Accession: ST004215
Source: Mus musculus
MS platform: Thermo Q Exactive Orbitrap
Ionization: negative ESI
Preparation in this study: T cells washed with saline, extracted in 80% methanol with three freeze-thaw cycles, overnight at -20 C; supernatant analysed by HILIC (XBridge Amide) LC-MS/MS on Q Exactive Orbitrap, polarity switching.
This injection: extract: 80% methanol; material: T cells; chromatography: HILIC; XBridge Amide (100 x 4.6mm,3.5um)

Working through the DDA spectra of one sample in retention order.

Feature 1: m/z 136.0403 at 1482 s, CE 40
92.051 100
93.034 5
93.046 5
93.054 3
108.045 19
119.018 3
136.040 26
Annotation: Likely formula C7H7NO2 ([M-H]-, ion C7H6NO2-). (p = 0.98).
Annotated peaks: m/z 136.040 C7H6NO2- precursor | m/z 108.045 C6H6NO- (CO lost) | m/z 93.034 C6H5O- (HNCO lost) | m/z 92.051 C6H6N- (CO2 lost)
Structure candidates for C7H7NO2 [M-H]-, most likely first: 5% 2-Aminobenzoic acid, Nc1ccccc1C(=O)O | 3% N-hydroxy-N-phenylformamide, O=CN(O)c1ccccc1 | 3% 4-aminobenzoic acid, Nc1ccc(C(=O)O)cc1 | 89% something else

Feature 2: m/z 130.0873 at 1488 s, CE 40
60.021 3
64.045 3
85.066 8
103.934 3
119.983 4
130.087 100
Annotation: The ion is C6H12NO2-. (p = 0.96).
Annotated peaks: m/z 130.087 C6H12NO2- precursor | m/z 85.066 C5H9O- (CH3NO lost)

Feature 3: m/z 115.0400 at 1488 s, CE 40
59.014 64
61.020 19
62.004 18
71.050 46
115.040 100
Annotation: Likely formula C5H8O3 ([M-H]-, ion C5H7O3-). (p = 0.91).
Annotated peaks: m/z 115.040 C5H7O3- precursor | m/z 71.050 C4H7O- (CO2 lost) | m/z 59.014 C2H3O2- (C3H4O lost)
Structure candidates for C5H8O3 [M-H]-, most likely first: 37% 5-oxopentanoate, O=CCCCC(=O)O | 17% 3-hydroxypent-2-enoic acid, CCC(O)=CC(=O)O | 16% Ethyl pyruvate, CCOC(=O)C(C)=O | 30% something else

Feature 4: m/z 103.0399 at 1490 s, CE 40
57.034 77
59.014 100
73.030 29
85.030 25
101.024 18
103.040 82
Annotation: The ion is C4H7O3-. (p = 1.00).
Annotated peaks: m/z 103.040 C4H7O3- precursor | m/z 85.030 C4H5O2- (H2O lost) | m/z 73.030 C3H5O2- (CH2O lost) | m/z 59.014 C2H3O2- (C2H4O lost) | m/z 57.034 C3H5O- (CH2O2 lost)

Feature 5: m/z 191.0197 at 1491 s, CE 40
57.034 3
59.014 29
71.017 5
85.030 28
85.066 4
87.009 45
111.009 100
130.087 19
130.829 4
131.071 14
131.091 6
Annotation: Level 3: C6H8O7 | [M-H]- | Citric acid or isomer | O=C(O)CC(O)(CC(=O)O)C(=O)O.
Annotated peaks: m/z 111.009 C5H3O3- (CH4O4 lost) | m/z 87.009 C3H3O3- (C3H4O4 lost) | m/z 85.030 C4H5O2- (C2H2O5 lost) | m/z 59.014 C2H3O2- (C4H4O5 lost) | m/z 57.034 C3H5O- (C3H2O6 lost)

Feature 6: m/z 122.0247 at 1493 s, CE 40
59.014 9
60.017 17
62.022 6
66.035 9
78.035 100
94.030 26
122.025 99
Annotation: Unassigned.

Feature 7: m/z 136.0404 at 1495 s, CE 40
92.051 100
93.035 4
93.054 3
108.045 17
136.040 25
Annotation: Likely formula C7H7NO2 ([M-H]-, ion C7H6NO2-). (p = 0.98).
Annotated peaks: m/z 136.040 C7H6NO2- precursor | m/z 108.045 C6H6NO- (CO lost) | m/z 93.035 C6H5O- (HNCO lost) | m/z 92.051 C6H6N- (CO2 lost)
Structure candidates for C7H7NO2 [M-H]-, most likely first: 5% 2-Aminobenzoic acid, Nc1ccccc1C(=O)O | 3% N-hydroxy-N-phenylformamide, O=CN(O)c1ccccc1 | 3% 4-aminobenzoic acid, Nc1ccc(C(=O)O)cc1 | 89% something else

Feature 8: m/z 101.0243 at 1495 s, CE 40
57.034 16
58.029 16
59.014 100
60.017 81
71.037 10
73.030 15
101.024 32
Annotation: The ion is C4H5O3-. (p = 1.00).
Annotated peaks: m/z 101.024 C4H5O3- precursor | m/z 73.030 C3H5O2- (CO lost) | m/z 59.014 C2H3O2- (C2H2O lost) | m/z 57.034 C3H5O- (CO2 lost)

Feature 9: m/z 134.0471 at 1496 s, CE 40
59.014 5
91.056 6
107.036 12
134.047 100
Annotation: The ion is C5H4N5-. (p = 1.00).
Annotated peaks: m/z 134.047 C5H4N5- precursor | m/z 107.036 C4H3N4- (HCN lost)

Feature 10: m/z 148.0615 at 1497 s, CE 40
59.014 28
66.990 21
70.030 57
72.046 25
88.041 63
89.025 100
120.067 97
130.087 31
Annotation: The ion is C5H10NO4-. (p = 0.99).
Annotated peaks: m/z 120.067 C4H10NO3- (CO lost) | m/z 89.025 C3H5O3- (C2H5NO lost) | m/z 88.041 C3H6NO2- (C2H4O2 lost) | m/z 72.046 C3H6NO- (C2H4O3 lost) | m/z 70.030 C3H4NO- (C2H6O3 lost) | m/z 59.014 C2H3O2- (C3H7NO2 lost)

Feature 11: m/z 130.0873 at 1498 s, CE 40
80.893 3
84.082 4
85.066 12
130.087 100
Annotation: The ion is C6H12NO2-. (p = 1.00).
Annotated peaks: m/z 130.087 C6H12NO2- precursor | m/z 85.066 C5H9O- (CH3NO lost) | m/z 84.082 C5H10N- (CH2O2 lost)

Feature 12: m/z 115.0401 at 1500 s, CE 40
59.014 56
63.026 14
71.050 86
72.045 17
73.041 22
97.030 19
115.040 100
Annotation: Likely formula C5H8O3 ([M-H]-, ion C5H7O3-). (p = 0.97).
Annotated peaks: m/z 115.040 C5H7O3- precursor | m/z 97.030 C5H5O2- (H2O lost) | m/z 71.050 C4H7O- (CO2 lost) | m/z 59.014 C2H3O2- (C3H4O lost)
Structure candidates for C5H8O3 [M-H]-, most likely first: 12% 5-oxopentanoate, O=CCCCC(=O)O | 5% 4-hydroxypent-3-enoic acid, CC(O)=CCC(=O)O | 83% something else
